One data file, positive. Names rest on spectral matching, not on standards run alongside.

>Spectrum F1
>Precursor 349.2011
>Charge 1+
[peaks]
mz:81.0706 | h:613 | ann:C6H9+
mz:93.0705 | h:398 | ann:C7H9+
mz:95.0861 | h:678 | ann:C7H11+
mz:107.0859 | h:431 | ann:C8H11+
mz:109.1017 | h:365 | ann:C8H13+
mz:119.0859 | h:463 | ann:C9H11+
mz:131.0858 | h:398 | ann:C10H11+
mz:133.1013 | h:432
mz:145.1014 | h:564
mz:157.1017 | h:432 | ann:C12H13+ (C8H16O5 lost)
mz:159.1169 | h:449 | ann:C12H15+ (C8H14O5 lost)
mz:164.0707 | h:411
mz:171.1170 | h:465 | ann:C13H15+ (C7H14O5 lost)
mz:173.0966 | h:517 | ann:C12H13O+ (C8H16O4 lost)
mz:173.1329 | h:434 | ann:C13H17+ (C7H12O5 lost)
mz:187.1123 | h:453 | ann:C13H15O+ (C7H14O4 lost)
mz:215.1070 | h:395 | ann:C14H15O2+ (C6H14O3 lost)
mz:229.1582 | h:389
mz:243.1386 | h:468 | ann:C16H19O2+ (C4H10O3 lost)
mz:271.1337 | h:416 | ann:C17H19O3+ (C3H10O2 lost)
mz:271.1697 | h:636 | ann:C18H23O2+ (C2H6O3 lost)
mz:289.1479 | h:395
mz:289.1765 | h:402
mz:299.1644 | h:461 | ann:C19H23O3+ (CH6O2 lost)
mz:317.1388 | h:403
mz:317.1756 | h:458 | ann:C19H25O4+ (CH4O lost)
mz:331.1907 | h:853 | ann:C20H27O4+ (H2O lost)
mz:349.2012 | h:1000 | ann:C20H29O5+ (precursor)
END
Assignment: Ion formula C20H29O5+; adduct and structure open. Observed at 520 s.

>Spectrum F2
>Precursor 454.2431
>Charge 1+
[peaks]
mz:95.0497 | h:375 | ann:C6H7O+
mz:105.0705 | h:369 | ann:C8H9+
mz:107.0858 | h:349 | ann:C8H11+
mz:119.0861 | h:323 | ann:C9H11+
mz:121.1016 | h:415 | ann:C9H13+
mz:131.0857 | h:390 | ann:C10H11+
mz:133.1012 | h:364
mz:145.1013 | h:322
mz:157.1009 | h:326 | ann:C12H13+
mz:159.1172 | h:348 | ann:C12H15+
mz:161.0965 | h:344 | ann:C11H13O+
mz:171.1169 | h:322 | ann:C13H15+
mz:176.0701 | h:329
mz:281.1538 | h:328
mz:285.1485 | h:325
mz:299.1644 | h:497
mz:313.1435 | h:351
mz:327.1595 | h:551 | ann:C20H23O4+ (C3H13NO4 lost)
mz:341.1751 | h:439 | ann:C21H25O4+ (C2H11NO4 lost)
mz:345.1704 | h:543 | ann:C20H25O5+ (C3H11NO3 lost)
mz:359.1859 | h:725 | ann:C21H27O5+ (C2H9NO3 lost)
mz:373.1619 | h:403
mz:377.1979 | h:459 | ann:C21H29O6+ (C2H7NO2 lost)
mz:387.1793 | h:791
mz:405.1921 | h:1000 | ann:C22H29O7+ (CH7NO lost)
mz:419.2062 | h:867
mz:437.2243 | h:583
mz:454.2423 | h:421 | ann:C23H36NO8+ (precursor)
END
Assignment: C23H36NO8+; most likely C23H32O8 as [M+NH4]+. No structure assigned. Likely class: Prenol lipids. Observed at 539 s.

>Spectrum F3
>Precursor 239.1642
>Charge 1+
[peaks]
mz:85.0654 | h:251 | ann:C5H9O+ (C9H14O2 lost)
mz:95.0861 | h:124 | ann:C7H11+ (C7H12O3 lost)
mz:105.0703 | h:90 | ann:C8H9+ (C6H14O3 lost)
mz:107.0858 | h:89 | ann:C8H11+ (C6H12O3 lost)
mz:109.0653 | h:212 | ann:C7H9O+ (C7H14O2 lost)
mz:109.1015 | h:125 | ann:C8H13+ (C6H10O3 lost)
mz:111.0444 | h:73 | ann:C6H7O2+ (C8H16O lost)
mz:119.0858 | h:199 | ann:C9H11+ (C5H12O3 lost)
mz:121.1016 | h:68 | ann:C9H13+ (C5H10O3 lost)
mz:123.0809 | h:119 | ann:C8H11O+ (C6H12O2 lost)
mz:133.1013 | h:106
mz:137.0598 | h:60 | ann:C8H9O2+ (C6H14O lost)
mz:137.0963 | h:386 | ann:C9H13O+ (C5H10O2 lost)
mz:147.1167 | h:62 | ann:C11H15+ (C3H8O3 lost)
mz:151.0755 | h:178 | ann:C9H11O2+ (C5H12O lost)
mz:161.0969 | h:76 | ann:C11H13O+ (C3H10O2 lost)
mz:161.1325 | h:207 | ann:C12H17+ (C2H6O3 lost)
mz:165.0912 | h:188 | ann:C10H13O2+ (C4H10O lost)
mz:165.1278 | h:66 | ann:C11H17O+ (C3H6O2 lost)
mz:179.1064 | h:296 | ann:C11H15O2+ (C3H8O lost)
mz:179.1426 | h:291
mz:181.1223 | h:59 | ann:C11H17O2+ (C3H6O lost)
mz:193.1223 | h:369 | ann:C12H17O2+ (C2H6O lost)
mz:193.1589 | h:65 | ann:C13H21O+ (CH2O2 lost)
mz:207.1019 | h:105
mz:207.1382 | h:229 | ann:C13H19O2+ (CH4O lost)
mz:221.1536 | h:683 | ann:C14H21O2+ (H2O lost)
mz:239.1637 | h:1000 | ann:C14H23O3+ (precursor)
END
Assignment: C14H23O3+; most likely C14H22O3 as [M+H]+. No structure assigned. Observed at 542 s.

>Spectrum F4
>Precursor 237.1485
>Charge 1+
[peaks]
mz:91.0547 | h:11
mz:93.0703 | h:19
mz:95.0860 | h:12
mz:105.0703 | h:27
mz:107.0860 | h:27
mz:117.0703 | h:22
mz:119.0859 | h:30
mz:121.0652 | h:11
mz:121.1015 | h:32
mz:131.0857 | h:38
mz:133.1013 | h:42
mz:135.0806 | h:21
mz:135.1169 | h:23
mz:144.0935 | h:20
mz:145.1012 | h:26
mz:149.0963 | h:32
mz:149.1327 | h:27
mz:159.1169 | h:570 | ann:C12H15+ (C2H6O3 lost)
mz:161.1325 | h:13
mz:163.0754 | h:16
mz:163.1119 | h:33
mz:177.0920 | h:27
mz:177.1275 | h:169 | ann:C12H17O+ (C2H4O2 lost)
mz:179.1069 | h:12
mz:187.1124 | h:27
mz:205.1225 | h:1000 | ann:C13H17O2+ (CH4O lost)
mz:219.1380 | h:21
mz:237.1480 | h:92 | ann:C14H21O3+ (precursor)
END
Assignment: C14H21O3+; most likely C14H20O3 as [M+H]+. No structure assigned. Observed at 526 s.

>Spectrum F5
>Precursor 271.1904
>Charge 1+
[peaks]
mz:79.0549 | h:117 | ann:C6H7+ (C9H20O4 lost)
mz:81.0706 | h:384 | ann:C6H9+ (C9H18O4 lost)
mz:85.0654 | h:182 | ann:C5H9O+ (C10H18O3 lost)
mz:93.0705 | h:458 | ann:C7H9+ (C8H18O4 lost)
mz:95.0861 | h:266 | ann:C7H11+ (C8H16O4 lost)
mz:97.0654 | h:156 | ann:C6H9O+ (C9H18O3 lost)
mz:99.0810 | h:1000 | ann:C6H11O+ (C9H16O3 lost)
mz:105.0704 | h:248 | ann:C8H9+ (C7H18O4 lost)
mz:107.0859 | h:301 | ann:C8H11+ (C7H16O4 lost)
mz:109.1016 | h:232 | ann:C8H13+ (C7H14O4 lost)
mz:111.0808 | h:165 | ann:C7H11O+ (C8H16O3 lost)
mz:119.0859 | h:279 | ann:C9H11+ (C6H16O4 lost)
mz:121.1015 | h:233 | ann:C9H13+ (C6H14O4 lost)
mz:125.0600 | h:187 | ann:C7H9O2+ (C8H18O2 lost)
mz:125.0963 | h:115 | ann:C8H13O+ (C7H14O3 lost)
mz:133.1014 | h:212
mz:141.0912 | h:190 | ann:C8H13O2+ (C7H14O2 lost)
mz:143.0704 | h:450 | ann:C7H11O3+ (C8H16O lost)
mz:143.1068 | h:204 | ann:C8H15O2+ (C7H12O2 lost)
mz:147.1169 | h:591 | ann:C11H15+ (C4H12O4 lost)
mz:165.1277 | h:162 | ann:C11H17O+ (C4H10O3 lost)
mz:175.1484 | h:292 | ann:C13H19+ (C2H8O4 lost)
mz:185.1328 | h:120 | ann:C14H17+ (CH10O4 lost)
mz:193.1591 | h:113 | ann:C13H21O+ (C2H6O3 lost)
mz:203.1432 | h:319 | ann:C14H19O+ (CH8O3 lost)
mz:221.1537 | h:270 | ann:C14H21O2+ (CH6O2 lost)
mz:239.1643 | h:626 | ann:C14H23O3+ (CH4O lost)
mz:271.1913 | h:594 | ann:C15H27O4+ (precursor)
END
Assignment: C15H27O4+; most likely C15H26O4 as [M+H]+. No structure assigned. Observed at 523 s.

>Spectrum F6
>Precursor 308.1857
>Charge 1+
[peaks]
mz:83.0498 | h:44 | ann:C5H7O+
mz:84.0814 | h:97
mz:99.0810 | h:296 | ann:C6H11O+
mz:119.0497 | h:43 | ann:C8H7O+ (C9H19NO3 lost)
mz:119.0859 | h:62 | ann:C9H11+ (C8H15NO4 lost)
mz:133.0650 | h:69 | ann:C9H9O+ (C8H17NO3 lost)
mz:145.1018 | h:38
mz:147.0808 | h:40 | ann:C10H11O+ (C7H15NO3 lost)
mz:151.0754 | h:125 | ann:C9H11O2+ (C8H15NO2 lost)
mz:159.0806 | h:51 | ann:C11H11O+ (C6H15NO3 lost)
mz:161.0598 | h:288 | ann:C10H9O2+ (C7H17NO2 lost)
mz:165.0911 | h:59 | ann:C10H13O2+ (C7H13NO2 lost)
mz:175.0757 | h:50 | ann:C11H11O2+ (C6H15NO2 lost)
mz:185.0599 | h:103
mz:185.1325 | h:54 | ann:C14H17+ (C3H9NO4 lost)
mz:189.0912 | h:47 | ann:C12H13O2+ (C5H13NO2 lost)
mz:193.0861 | h:991 | ann:C11H13O3+ (C6H13NO lost)
mz:201.1272 | h:117
mz:203.0703 | h:100
mz:203.1429 | h:39
mz:213.1275 | h:90 | ann:C15H17O+ (C2H9NO3 lost)
mz:217.0864 | h:53
mz:231.1381 | h:97 | ann:C15H19O2+ (C2H7NO2 lost)
mz:241.1225 | h:59 | ann:C16H17O2+ (CH9NO2 lost)
mz:245.1537 | h:44 | ann:C16H21O2+ (CH5NO2 lost)
mz:273.1488 | h:148 | ann:C17H21O3+ (H2O + NH3 lost)
mz:291.1592 | h:1000 | ann:C17H23O4+ (NH3 lost)
mz:308.1870 | h:70 | ann:C17H26NO4+ (precursor)
END
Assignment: Ion formula C17H26NO4+; adduct and structure open. Observed at 533 s.

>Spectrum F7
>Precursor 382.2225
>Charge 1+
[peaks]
mz:95.0863 | h:196 | ann:C7H11+
mz:119.0857 | h:223 | ann:C9H11+
mz:121.1015 | h:204 | ann:C9H13+
mz:145.0862 | h:275
mz:145.1013 | h:231
mz:157.1016 | h:182 | ann:C12H13+
mz:159.1167 | h:209 | ann:C12H15+
mz:161.0963 | h:215 | ann:C11H13O+
mz:171.1167 | h:205 | ann:C13H15+
mz:227.1433 | h:233
mz:241.1588 | h:226 | ann:C17H21O+ (C3H11NO5 lost)
mz:245.1539 | h:205 | ann:C16H21O2+ (C4H11NO4 lost)
mz:259.1342 | h:188
mz:259.1693 | h:319 | ann:C17H23O2+ (C3H9NO4 lost)
mz:269.1540 | h:327 | ann:C18H21O2+ (C2H11NO4 lost)
mz:273.1492 | h:238 | ann:C17H21O3+ (C3H11NO3 lost)
mz:287.1646 | h:838 | ann:C18H23O3+ (C2H9NO3 lost)
mz:301.1803 | h:293 | ann:C19H25O3+ (CH7NO3 lost)
mz:305.1387 | h:195 | ann:C17H21O5+ (C3H11NO lost)
mz:305.1753 | h:340 | ann:C18H25O4+ (C2H7NO2 lost)
mz:315.1590 | h:598
mz:319.1907 | h:403 | ann:C19H27O4+ (CH5NO2 lost)
mz:329.1761 | h:301 | ann:C20H25O4+ (2 H2O + NH3 lost)
mz:333.1326 | h:198
mz:333.1703 | h:705 | ann:C19H25O5+ (CH7NO lost)
mz:347.1859 | h:1000 | ann:C20H27O5+ (H2O + NH3 lost)
mz:365.1583 | h:356
mz:365.1969 | h:669 | ann:C20H29O6+ (NH3 lost)
END
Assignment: C20H32NO6+; most likely C20H28O6 as [M+NH4]+. No structure assigned. Observed at 518 s.

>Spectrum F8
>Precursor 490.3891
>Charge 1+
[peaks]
mz:81.0707 | h:55 | ann:C6H9+
mz:91.0549 | h:52 | ann:C7H7+
mz:93.0706 | h:94 | ann:C7H9+
mz:95.0498 | h:47 | ann:C6H7O+
mz:95.0861 | h:45 | ann:C7H11+
mz:97.0654 | h:41 | ann:C6H9O+
mz:105.0703 | h:68 | ann:C8H9+
mz:107.0861 | h:74 | ann:C8H11+
mz:109.0654 | h:80 | ann:C7H9O+
mz:110.0969 | h:1000 | ann:C7H12N+
mz:119.0860 | h:86 | ann:C9H11+
mz:121.1019 | h:51 | ann:C9H13+
mz:133.1014 | h:43
mz:143.0856 | h:42 | ann:C11H11+
mz:145.1014 | h:39
mz:147.1169 | h:42 | ann:C11H15+
mz:149.0963 | h:43 | ann:C10H13O+
mz:151.0756 | h:38
mz:152.1072 | h:71 | ann:C9H14NO+
mz:161.0965 | h:48 | ann:C11H13O+
mz:171.1172 | h:42 | ann:C13H15+
mz:192.1384 | h:38
mz:436.2845 | h:83
mz:454.2967 | h:258
mz:455.2065 | h:44
mz:472.3824 | h:228
mz:473.2140 | h:52
mz:490.3890 | h:397 | ann:C30H52NO4+ (precursor)
END
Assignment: Ion formula C30H52NO4+; adduct and structure open. Observed at 536 s.

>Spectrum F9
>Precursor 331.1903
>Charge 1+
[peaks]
mz:81.0706 | h:246 | ann:C6H9+
mz:95.0498 | h:234 | ann:C6H7O+
mz:95.0860 | h:262 | ann:C7H11+
mz:107.0860 | h:249 | ann:C8H11+
mz:119.0859 | h:240 | ann:C9H11+
mz:133.1011 | h:225
mz:135.0808 | h:221 | ann:C9H11O+ (C11H16O3 lost)
mz:145.1015 | h:228
mz:157.1016 | h:213 | ann:C12H13+ (C8H14O4 lost)
mz:161.0959 | h:280 | ann:C11H13O+ (C9H14O3 lost)
mz:171.1169 | h:223 | ann:C13H15+ (C7H12O4 lost)
mz:177.0342 | h:398
mz:183.1169 | h:268 | ann:C14H15+ (C6H12O4 lost)
mz:189.0911 | h:634 | ann:C12H13O2+ (C8H14O2 lost)
mz:192.1381 | h:378
mz:197.1330 | h:240 | ann:C15H17+ (C5H10O4 lost)
mz:225.1272 | h:241
mz:239.1429 | h:322
mz:253.1596 | h:299 | ann:C18H21O+ (C2H6O3 lost)
mz:257.1542 | h:286 | ann:C17H21O2+ (C3H6O2 lost)
mz:257.9501 | h:788
mz:271.1340 | h:298 | ann:C17H19O3+ (C3H8O lost)
mz:271.1678 | h:327
mz:281.1538 | h:277 | ann:C19H21O2+ (CH6O2 lost)
mz:299.1298 | h:242
mz:299.1651 | h:1000 | ann:C19H23O3+ (CH4O lost)
mz:313.1805 | h:291 | ann:C20H25O3+ (H2O lost)
mz:331.1915 | h:859 | ann:C20H27O4+ (precursor)
END
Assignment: Ion formula C20H27O4+; adduct and structure open. Observed at 525 s.

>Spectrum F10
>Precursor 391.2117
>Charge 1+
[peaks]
mz:115.0756 | h:73 | ann:C6H11O2+
mz:121.0651 | h:17
mz:123.0444 | h:18
mz:135.0805 | h:30
mz:143.0704 | h:54 | ann:C7H11O3+
mz:149.0234 | h:337 | ann:C8H5O3+
mz:149.0596 | h:20
mz:149.0962 | h:51 | ann:C10H13O+
mz:161.0961 | h:51 | ann:C11H13O+
mz:163.0753 | h:24
mz:167.0340 | h:24
mz:173.0962 | h:1000 | ann:C12H13O+
mz:195.1017 | h:25
mz:197.0963 | h:25
mz:199.1120 | h:22
mz:201.0911 | h:35
mz:223.0959 | h:35
mz:233.1172 | h:20
mz:239.1428 | h:32
mz:253.1590 | h:24
mz:267.1376 | h:20
mz:281.1535 | h:86
mz:299.1642 | h:195
mz:309.1485 | h:73
mz:313.1796 | h:19
mz:327.1591 | h:93
mz:341.1753 | h:21
mz:350.2299 | h:54
END
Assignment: C22H31O6+; most likely C22H30O6 as [M+H]+. No structure assigned. Observed at 533 s.

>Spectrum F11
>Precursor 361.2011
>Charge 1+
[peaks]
mz:83.0498 | h:319 | ann:C5H7O+
mz:105.0701 | h:301 | ann:C8H9+
mz:119.0857 | h:368 | ann:C9H11+
mz:133.1011 | h:324
mz:145.1014 | h:324
mz:147.0806 | h:296 | ann:C10H11O+
mz:157.1011 | h:343 | ann:C12H13+
mz:161.0961 | h:362 | ann:C11H13O+
mz:171.1169 | h:321 | ann:C13H15+ (C8H14O5 lost)
mz:173.1324 | h:495 | ann:C13H17+ (C8H12O5 lost)
mz:183.1168 | h:300 | ann:C14H15+ (C7H14O5 lost)
mz:185.1326 | h:424 | ann:C14H17+ (C7H12O5 lost)
mz:187.1115 | h:319
mz:201.1277 | h:703 | ann:C14H17O+ (C7H12O4 lost)
mz:217.1584 | h:294
mz:229.1223 | h:590 | ann:C15H17O2+ (C6H12O3 lost)
mz:241.1224 | h:352 | ann:C16H17O2+ (C5H12O3 lost)
mz:241.1583 | h:376
mz:255.1116 | h:313
mz:269.1537 | h:650 | ann:C18H21O2+ (C3H8O3 lost)
mz:283.1691 | h:670
mz:287.1642 | h:306
mz:301.1442 | h:296 | ann:C18H21O4+ (C3H8O lost)
mz:301.1806 | h:376 | ann:C19H25O3+ (C2H4O2 lost)
mz:311.1643 | h:359 | ann:C20H23O3+ (CH6O2 lost)
mz:329.1789 | h:410
mz:343.1906 | h:651 | ann:C21H27O4+ (H2O lost)
mz:361.2019 | h:1000 | ann:C21H29O5+ (precursor)
END
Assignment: Ion formula C21H29O5+; adduct and structure open. Observed at 514 s.

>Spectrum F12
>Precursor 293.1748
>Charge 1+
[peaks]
mz:95.0861 | h:125 | ann:C7H11+ (C10H14O4 lost)
mz:105.0705 | h:136 | ann:C8H9+ (C9H16O4 lost)
mz:107.0860 | h:139 | ann:C8H11+ (C9H14O4 lost)
mz:109.0654 | h:129 | ann:C7H9O+ (C10H16O3 lost)
mz:119.0860 | h:152 | ann:C9H11+ (C8H14O4 lost)
mz:121.1015 | h:192 | ann:C9H13+ (C8H12O4 lost)
mz:133.1014 | h:138
mz:145.1013 | h:227
mz:153.0549 | h:250 | ann:C8H9O3+ (C9H16O lost)
mz:159.0809 | h:137 | ann:C11H11O+ (C6H14O3 lost)
mz:159.1170 | h:227 | ann:C12H15+ (C5H10O4 lost)
mz:173.0963 | h:214 | ann:C12H13O+ (C5H12O3 lost)
mz:173.1328 | h:317 | ann:C13H17+ (C4H8O4 lost)
mz:187.1120 | h:213 | ann:C13H15O+ (C4H10O3 lost)
mz:191.1073 | h:153 | ann:C12H15O2+ (C5H10O2 lost)
mz:201.1278 | h:441 | ann:C14H17O+ (C3H8O3 lost)
mz:205.1227 | h:817 | ann:C13H17O2+ (C4H8O2 lost)
mz:215.1070 | h:143 | ann:C14H15O2+ (C3H10O2 lost)
mz:215.1430 | h:182 | ann:C15H19O+ (C2H6O3 lost)
mz:219.1373 | h:147
mz:233.1164 | h:154
mz:233.1534 | h:282
mz:243.1380 | h:127 | ann:C16H19O2+ (CH6O2 lost)
mz:247.1695 | h:135 | ann:C16H23O2+ (CH2O2 lost)
mz:261.1133 | h:145
mz:261.1490 | h:376 | ann:C16H21O3+ (CH4O lost)
mz:275.1646 | h:344 | ann:C17H23O3+ (H2O lost)
mz:293.1751 | h:1000 | ann:C17H25O4+ (precursor)
END
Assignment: Ion formula C17H25O4+; adduct and structure open. Observed at 530 s.

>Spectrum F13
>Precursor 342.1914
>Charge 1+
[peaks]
mz:81.0706 | h:91 | ann:C6H9+
mz:90.0555 | h:459 | ann:C3H8NO2+
mz:93.0705 | h:107 | ann:C7H9+
mz:95.0861 | h:107 | ann:C7H11+
mz:97.0654 | h:182 | ann:C6H9O+
mz:99.0446 | h:464 | ann:C5H7O2+
mz:105.0703 | h:187 | ann:C8H9+
mz:107.0862 | h:111 | ann:C8H11+
mz:109.1016 | h:374 | ann:C8H13+
mz:133.1014 | h:371
mz:137.0964 | h:122 | ann:C9H13O+
mz:147.1171 | h:178 | ann:C11H15+ (C6H13NO6 lost)
mz:151.1119 | h:489 | ann:C10H15O+ (C7H13NO5 lost)
mz:161.0963 | h:265 | ann:C11H13O+ (C6H15NO5 lost)
mz:175.1120 | h:342 | ann:C12H15O+ (C5H13NO5 lost)
mz:179.1068 | h:1000 | ann:C11H15O2+ (C6H13NO4 lost)
mz:193.1225 | h:412 | ann:C12H17O2+ (C5H11NO4 lost)
mz:203.1068 | h:507
mz:221.1173 | h:979 | ann:C13H17O3+ (C4H11NO3 lost)
mz:247.1333 | h:102 | ann:C15H19O3+ (C2H9NO3 lost)
mz:253.1437 | h:674 | ann:C14H21O4+ (C3H7NO2 lost)
mz:265.1447 | h:92 | ann:C15H21O4+ (C2H7NO2 lost)
mz:275.1288 | h:100 | ann:C16H19O4+ (CH9NO2 lost)
mz:275.1647 | h:119
mz:292.1552 | h:164 | ann:C16H22NO4+ (CH6O2 lost)
mz:293.1387 | h:174 | ann:C16H21O5+ (CH7NO lost)
mz:304.2641 | h:133
mz:325.1648 | h:95 | ann:C17H25O6+ (NH3 lost)
END
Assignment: Ion formula C17H28NO6+; adduct and structure open. Observed at 530 s.

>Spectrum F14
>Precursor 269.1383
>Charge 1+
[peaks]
mz:81.0706 | h:59 | ann:C6H9+ (C8H12O5 lost)
mz:91.0549 | h:57 | ann:C7H7+ (C7H14O5 lost)
mz:93.0705 | h:81 | ann:C7H9+ (C7H12O5 lost)
mz:95.0859 | h:57 | ann:C7H11+ (C7H10O5 lost)
mz:107.0859 | h:212 | ann:C8H11+ (C6H10O5 lost)
mz:109.0653 | h:56 | ann:C7H9O+ (C7H12O4 lost)
mz:109.1016 | h:75 | ann:C8H13+ (C6H8O5 lost)
mz:119.0860 | h:74 | ann:C9H11+ (C5H10O5 lost)
mz:121.1015 | h:138 | ann:C9H13+ (C5H8O5 lost)
mz:131.0856 | h:78 | ann:C10H11+ (C4H10O5 lost)
mz:133.1014 | h:102
mz:135.0807 | h:125 | ann:C9H11O+ (C5H10O4 lost)
mz:139.1118 | h:99 | ann:C9H15O+ (C5H6O4 lost)
mz:149.0963 | h:166 | ann:C10H13O+ (C4H8O4 lost)
mz:159.1171 | h:93 | ann:C12H15+ (C2H6O5 lost)
mz:167.1067 | h:303 | ann:C10H15O2+ (C4H6O3 lost)
mz:173.1326 | h:67 | ann:C13H17+ (CH4O5 lost)
mz:177.0912 | h:132 | ann:C11H13O2+ (C3H8O3 lost)
mz:191.1073 | h:65 | ann:C12H15O2+ (C2H6O3 lost)
mz:191.1438 | h:55 | ann:C13H19O+ (CH2O4 lost)
mz:195.1018 | h:1000 | ann:C11H15O3+ (C3H6O2 lost)
mz:205.0863 | h:63 | ann:C12H13O3+ (C2H8O2 lost)
mz:209.1176 | h:139 | ann:C12H17O3+ (C2H4O2 lost)
mz:219.1384 | h:71
mz:237.1125 | h:492 | ann:C13H17O4+ (CH4O lost)
mz:237.1501 | h:69
mz:251.1637 | h:60
mz:269.1369 | h:64 | ann:C14H21O5+ (precursor)
END
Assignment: Ion formula C14H21O5+; adduct and structure open. Observed at 540 s.

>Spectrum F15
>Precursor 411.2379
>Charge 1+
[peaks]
mz:83.0498 | h:45 | ann:C5H7O+
mz:95.0497 | h:35
mz:115.0757 | h:48 | ann:C6H11O2+
mz:121.1016 | h:42 | ann:C9H13+
mz:123.0809 | h:37
mz:125.0600 | h:202 | ann:C7H9O2+
mz:133.1014 | h:27
mz:143.0705 | h:55 | ann:C7H11O3+
mz:145.1015 | h:33
mz:149.0599 | h:84 | ann:C9H9O2+
mz:157.1013 | h:50 | ann:C12H13+
mz:163.0757 | h:36
mz:163.1119 | h:319 | ann:C11H15O+
mz:181.1225 | h:1000 | ann:C11H17O2+
mz:191.0704 | h:40 | ann:C11H11O3+
mz:217.1225 | h:28
mz:223.0957 | h:33
mz:245.1175 | h:36
mz:269.1537 | h:34
mz:273.1124 | h:51
mz:283.1689 | h:40
mz:287.1642 | h:43
mz:301.1791 | h:30
mz:311.1644 | h:48 | ann:C20H23O3+ (C2H12O4 lost)
mz:329.1751 | h:129 | ann:C20H25O4+ (C2H10O3 lost)
mz:347.1857 | h:93 | ann:C20H27O5+ (C2H8O2 lost)
mz:361.2014 | h:133 | ann:C21H29O5+ (CH6O2 lost)
mz:379.2134 | h:41 | ann:C21H31O6+ (CH4O lost)
END
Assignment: C22H35O7+; most likely C22H34O7 as [M+H]+. No structure assigned. Observed at 528 s.

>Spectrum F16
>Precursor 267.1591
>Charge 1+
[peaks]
mz:83.0497 | h:15
mz:93.0703 | h:11
mz:105.0703 | h:16
mz:107.0859 | h:14
mz:109.0288 | h:15
mz:119.0858 | h:15
mz:121.1013 | h:14
mz:123.0806 | h:12
mz:133.1013 | h:28
mz:137.0960 | h:12
mz:147.0807 | h:11
mz:147.1167 | h:26
mz:157.1017 | h:16
mz:161.0964 | h:11
mz:161.1326 | h:18
mz:165.0910 | h:67 | ann:C10H13O2+ (C5H10O2 lost)
mz:165.1272 | h:21
mz:171.1164 | h:14
mz:175.1118 | h:41 | ann:C12H15O+ (C3H8O3 lost)
mz:183.1017 | h:368 | ann:C10H15O3+ (C5H8O lost)
mz:189.1275 | h:42 | ann:C13H17O+ (C2H6O3 lost)
mz:193.1223 | h:13
mz:207.1380 | h:1000 | ann:C13H19O2+ (C2H4O2 lost)
mz:217.1225 | h:22
mz:221.1538 | h:15
mz:235.1328 | h:161 | ann:C14H19O3+ (CH4O lost)
mz:249.1481 | h:29
mz:267.1588 | h:35 | ann:C15H23O4+ (precursor)
END
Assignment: Ion formula C15H23O4+; adduct and structure open. Observed at 512 s.

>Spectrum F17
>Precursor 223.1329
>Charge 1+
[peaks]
mz:79.0549 | h:10
mz:83.0498 | h:15
mz:91.0546 | h:21
mz:93.0704 | h:42 | ann:C7H9+ (C6H10O3 lost)
mz:105.0703 | h:24
mz:107.0859 | h:109 | ann:C8H11+ (C5H8O3 lost)
mz:117.0702 | h:11
mz:119.0858 | h:32
mz:121.0651 | h:31
mz:121.1015 | h:134 | ann:C9H13+ (C4H6O3 lost)
mz:135.0809 | h:29
mz:135.1170 | h:548 | ann:C10H15+ (C3H4O3 lost)
mz:145.1013 | h:170
mz:149.0962 | h:29
mz:163.1118 | h:849 | ann:C11H15O+ (C2H4O2 lost)
mz:177.1274 | h:11
mz:191.1067 | h:1000 | ann:C12H15O2+ (CH4O lost)
mz:223.1324 | h:69 | ann:C13H19O3+ (precursor)
END
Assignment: Ion formula C13H19O3+; adduct and structure open. Observed at 506 s.

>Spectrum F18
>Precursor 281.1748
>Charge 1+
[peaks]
mz:93.0705 | h:201 | ann:C7H9+ (C9H16O4 lost)
mz:105.0705 | h:190 | ann:C8H9+ (C8H16O4 lost)
mz:107.0860 | h:257 | ann:C8H11+ (C8H14O4 lost)
mz:109.1016 | h:320 | ann:C8H13+ (C8H12O4 lost)
mz:119.0859 | h:331 | ann:C9H11+ (C7H14O4 lost)
mz:121.1015 | h:233 | ann:C9H13+ (C7H12O4 lost)
mz:129.0549 | h:1000 | ann:C6H9O3+ (C10H16O lost)
mz:133.1015 | h:250
mz:147.0804 | h:193 | ann:C10H11O+ (C6H14O3 lost)
mz:147.1170 | h:248 | ann:C11H15+ (C5H10O4 lost)
mz:151.0755 | h:415 | ann:C9H11O2+ (C7H14O2 lost)
mz:161.0963 | h:260 | ann:C11H13O+ (C5H12O3 lost)
mz:165.0911 | h:208 | ann:C10H13O2+ (C6H12O2 lost)
mz:171.1170 | h:245 | ann:C13H15+ (C3H10O4 lost)
mz:175.1118 | h:257 | ann:C12H15O+ (C4H10O3 lost)
mz:189.0911 | h:194
mz:189.1274 | h:476 | ann:C13H17O+ (C3H8O3 lost)
mz:193.0862 | h:885 | ann:C11H13O3+ (C5H12O lost)
mz:203.1069 | h:195 | ann:C13H15O2+ (C3H10O2 lost)
mz:203.1435 | h:346 | ann:C14H19O+ (C2H6O3 lost)
mz:207.1014 | h:349
mz:207.1375 | h:216
mz:221.1529 | h:315
mz:225.1129 | h:192 | ann:C12H17O4+ (C4H8 lost)
mz:231.1382 | h:362 | ann:C15H19O2+ (CH6O2 lost)
mz:249.1488 | h:859 | ann:C15H21O3+ (CH4O lost)
mz:263.1642 | h:417 | ann:C16H23O3+ (H2O lost)
mz:281.1758 | h:906 | ann:C16H25O4+ (precursor)
END
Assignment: Ion formula C16H25O4+; adduct and structure open. Observed at 524 s.

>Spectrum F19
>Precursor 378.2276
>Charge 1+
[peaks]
mz:81.0705 | h:192 | ann:C6H9+
mz:93.0705 | h:299 | ann:C7H9+
mz:95.0497 | h:724 | ann:C6H7O+
mz:95.0862 | h:344 | ann:C7H11+
mz:107.0859 | h:187 | ann:C8H11+
mz:121.1016 | h:441 | ann:C9H13+
mz:137.0963 | h:268 | ann:C9H13O+
mz:139.1118 | h:268 | ann:C9H15O+
mz:145.1015 | h:170
mz:157.1009 | h:177 | ann:C12H13+
mz:165.0913 | h:1000 | ann:C10H13O2+
mz:171.1169 | h:172 | ann:C13H15+
mz:255.1393 | h:182
mz:269.1198 | h:169
mz:269.1522 | h:194
mz:283.1337 | h:253 | ann:C18H19O3+ (C3H13NO2 lost)
mz:283.1701 | h:273 | ann:C19H23O2+ (C2H9NO3 lost)
mz:301.1443 | h:255 | ann:C18H21O4+ (C3H11NO lost)
mz:315.1595 | h:206 | ann:C19H23O4+ (C2H9NO lost)
mz:315.1965 | h:174 | ann:C20H27O3+ (CH5NO2 lost)
mz:329.1386 | h:341
mz:329.1755 | h:318 | ann:C20H25O4+ (CH7NO lost)
mz:343.1538 | h:253
mz:343.1916 | h:523 | ann:C21H27O4+ (H2O + NH3 lost)
mz:346.1668 | h:226
mz:361.1636 | h:417
mz:361.2024 | h:547 | ann:C21H29O5+ (NH3 lost)
mz:378.2298 | h:202 | ann:C21H32NO5+ (precursor)
END
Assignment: Ion formula C21H32NO5+; adduct and structure open. Observed at 529 s.

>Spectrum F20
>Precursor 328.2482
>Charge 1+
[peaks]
mz:81.0705 | h:52
mz:84.0450 | h:18
mz:93.0704 | h:17
mz:95.0861 | h:52
mz:98.0605 | h:30
mz:98.0969 | h:32
mz:99.0809 | h:44
mz:107.0860 | h:15 | ann:C8H11+
mz:112.1126 | h:11 | ann:C7H14N+
mz:123.0807 | h:45 | ann:C8H11O+
mz:135.1169 | h:23 | ann:C10H15+ (C8H19NO4 lost)
mz:140.1071 | h:288 | ann:C8H14NO+ (C10H20O3 lost)
mz:141.0911 | h:45
mz:158.1177 | h:1000 | ann:C8H16NO2+ (C10H18O2 lost)
mz:176.1283 | h:424 | ann:C8H18NO3+ (C10H16O lost)
mz:310.2377 | h:118
mz:328.2484 | h:301 | ann:C18H34NO4+ (precursor)
END
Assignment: [M+H]+ of C18H33NO4; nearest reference CC(C)CC1NC(=O)CCCCCCCC(C)OC(=O)CC1O, or a close isomer. Observed at 535 s.

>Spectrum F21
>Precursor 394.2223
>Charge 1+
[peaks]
mz:81.0705 | h:187 | ann:C6H9+
mz:133.1014 | h:131
mz:157.1012 | h:139 | ann:C12H13+
mz:171.1167 | h:122 | ann:C13H15+
mz:175.1119 | h:149 | ann:C12H15O+
mz:219.1015 | h:169 | ann:C13H15O3+ (C8H17NO3 lost)
mz:243.1382 | h:121 | ann:C16H19O2+ (C5H13NO4 lost)
mz:253.1588 | h:127 | ann:C18H21O+ (C3H11NO5 lost)
mz:257.1535 | h:163
mz:259.1334 | h:173 | ann:C16H19O3+ (C5H13NO3 lost)
mz:261.1119 | h:171
mz:271.1700 | h:155 | ann:C18H23O2+ (C3H9NO4 lost)
mz:281.1541 | h:184 | ann:C19H21O2+ (C2H11NO4 lost)
mz:285.1489 | h:261 | ann:C18H21O3+ (C3H11NO3 lost)
mz:287.1282 | h:367
mz:299.1648 | h:338 | ann:C19H23O3+ (C2H9NO3 lost)
mz:301.1786 | h:141
mz:303.1598 | h:230 | ann:C18H23O4+ (C3H9NO2 lost)
mz:313.1803 | h:177 | ann:C20H25O3+ (CH7NO3 lost)
mz:317.1752 | h:152 | ann:C19H25O4+ (C2H7NO2 lost)
mz:327.1591 | h:371
mz:331.1908 | h:271 | ann:C20H27O4+ (CH5NO2 lost)
mz:341.1751 | h:149 | ann:C21H25O4+ (2 H2O + NH3 lost)
mz:345.1698 | h:833 | ann:C20H25O5+ (CH7NO lost)
mz:356.2950 | h:478
mz:359.1858 | h:482 | ann:C21H27O5+ (H2O + NH3 lost)
mz:377.1583 | h:124
mz:377.1975 | h:1000 | ann:C21H29O6+ (NH3 lost)
END
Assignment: C21H32NO6+; most likely C21H28O6 as [M+NH4]+. No structure assigned. Observed at 508 s.

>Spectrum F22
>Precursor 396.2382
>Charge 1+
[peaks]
mz:119.0857 | h:153 | ann:C9H11+
mz:121.1015 | h:231 | ann:C9H13+
mz:159.1170 | h:254 | ann:C12H15+
mz:171.1168 | h:185 | ann:C13H15+
mz:217.1225 | h:157 | ann:C14H17O2+ (C7H17NO4 lost)
mz:221.1536 | h:200 | ann:C14H21O2+ (C7H13NO4 lost)
mz:229.1229 | h:174
mz:245.1535 | h:285
mz:259.1697 | h:158 | ann:C17H23O2+ (C4H11NO4 lost)
mz:269.1536 | h:181
mz:273.1489 | h:200
mz:283.1694 | h:192 | ann:C19H23O2+ (C2H11NO4 lost)
mz:287.1284 | h:174
mz:287.1645 | h:217 | ann:C18H23O3+ (C3H11NO3 lost)
mz:301.1435 | h:233
mz:301.1801 | h:220 | ann:C19H25O3+ (C2H9NO3 lost)
mz:305.1751 | h:322 | ann:C18H25O4+ (C3H9NO2 lost)
mz:311.1640 | h:213
mz:319.1541 | h:179
mz:329.1751 | h:383 | ann:C20H25O4+ (CH9NO2 lost)
mz:333.1695 | h:234
mz:343.1907 | h:187 | ann:C21H27O4+ (2 H2O + NH3 lost)
mz:347.1481 | h:261
mz:347.1859 | h:1000 | ann:C20H27O5+ (CH7NO lost)
mz:361.1631 | h:196
mz:361.2014 | h:552 | ann:C21H29O5+ (H2O + NH3 lost)
mz:379.1740 | h:384
mz:379.2125 | h:291 | ann:C21H31O6+ (NH3 lost)
END
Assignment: C21H34NO6+; most likely C21H30O6 as [M+NH4]+. No structure assigned. Observed at 514 s.

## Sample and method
Source given for the study: environmental samples
Acquired on: Q Exactive
Preparation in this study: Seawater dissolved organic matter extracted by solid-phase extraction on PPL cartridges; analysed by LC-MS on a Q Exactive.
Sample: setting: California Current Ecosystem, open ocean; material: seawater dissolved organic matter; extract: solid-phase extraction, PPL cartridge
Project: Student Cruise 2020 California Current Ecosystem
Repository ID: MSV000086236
